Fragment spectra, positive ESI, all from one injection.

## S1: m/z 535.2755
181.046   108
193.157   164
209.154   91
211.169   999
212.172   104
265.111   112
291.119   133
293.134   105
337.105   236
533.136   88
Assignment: Assigned ions: 211.169 C13H23O2+, 193.157 C13H21O+. Composition C25H43O12+; not identified further. Confidence 0.95. Observed at 2.7 min.

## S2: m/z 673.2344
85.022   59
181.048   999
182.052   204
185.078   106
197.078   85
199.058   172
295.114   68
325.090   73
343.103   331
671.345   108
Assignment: Assigned ions: 343.103 C15H19O9+, 199.058 C9H11O5+, 181.048 C9H9O4+. Likely formula C30H40O17 ([M+H]+, ion C30H41O17+). Class: Tannins. Confidence 0.95. Observed at 2.7 min.

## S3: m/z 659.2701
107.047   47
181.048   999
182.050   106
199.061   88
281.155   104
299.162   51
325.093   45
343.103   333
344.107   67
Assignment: Composition C34H43O13+; not identified further. Confidence 0.91. Observed at 3.0 min.

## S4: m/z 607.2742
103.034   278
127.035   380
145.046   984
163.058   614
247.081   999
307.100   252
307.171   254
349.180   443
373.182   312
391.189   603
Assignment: Assigned ions: 373.182 C18H29O8+, 247.081 C10H15O7+, 163.058 C6H11O5+. Likely formula C31H42O12 ([M+H]+, ion C31H43O12+). Confidence 0.93. Observed at 3.2 min.

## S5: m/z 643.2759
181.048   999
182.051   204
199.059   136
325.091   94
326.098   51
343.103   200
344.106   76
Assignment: Main product ions: 343.103 C15H19O9+, 199.059 C9H11O5+, 181.048 C9H9O4+. Likely formula C34H42O12 ([M+H]+, ion C34H43O12+). Class: Tannins. Confidence 0.93. Observed at 3.3 min.
Ranked candidates for C34H42O12 [M+H]+: COc1cc(C(=O)OCC2OC(OC(CCCCc3ccc(O)cc3)CCc3ccc(O)cc3)C(O)C(O)C2O)cc(OC)c1O (in silico): 0.14 | COc1cc(C(=O)OCC2OC(Oc3ccc(CCCCC(O)CCc4ccc(O)cc4)cc3)C(O)C(O)C2O)cc(OC)c1O (in silico): 0.03 | not listed: 0.83

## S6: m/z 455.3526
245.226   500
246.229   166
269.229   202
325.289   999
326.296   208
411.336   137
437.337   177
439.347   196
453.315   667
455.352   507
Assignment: Composition C30H47O3+; not identified further. Confidence 0.94. Observed at 5.2 min.

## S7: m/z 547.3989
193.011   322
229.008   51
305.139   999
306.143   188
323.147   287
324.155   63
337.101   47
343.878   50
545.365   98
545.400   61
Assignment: Fragments: 323.147 C17H23O6+, 305.139 C17H21O5+, 193.011 C9H5O5+. Likely formula C33H54O6 ([M+H]+, ion C33H55O6+). Confidence 0.91. Observed at 7.2 min.
Ranked candidates for C33H54O6 [M+H]+: Tris(2-ethylhexyl)trimellitate, CCCCC(CC)COC(=O)c1ccc(C(=O)OCC(CC)CCCC)c(C(=O)OCC(CC)CCCC)c1: 0.35 | trioctyl benzene-1,2,4-tricarboxylate, CCCCCCCCOC(=O)c1ccc(C(=O)OCCCCCCCC)c(C(=O)OCCCCCCCC)c1: 0.22 | CCCCCC(C)COC(=O)c1ccc(C(=O)OCCC(C)CCCC)c(C(=O)OCCCCC(C)CC)c1: 0.04 | trioctan-2-yl benzene-1,2,4-tricarboxylate, CCCCCCC(C)OC(=O)c1ccc(C(=O)OC(C)CCCCCC)c(C(=O)OC(C)CCCCCC)c1: 0.04 | not listed: 0.35

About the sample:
Sample origin: Homo sapiens
Mass spectrometer: maXis
Study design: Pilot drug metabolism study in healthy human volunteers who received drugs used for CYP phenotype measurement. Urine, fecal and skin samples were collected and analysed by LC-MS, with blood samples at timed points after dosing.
Sample metadata: material: skin; clinical group: healthy
Study: DrugMetabolism
Accession: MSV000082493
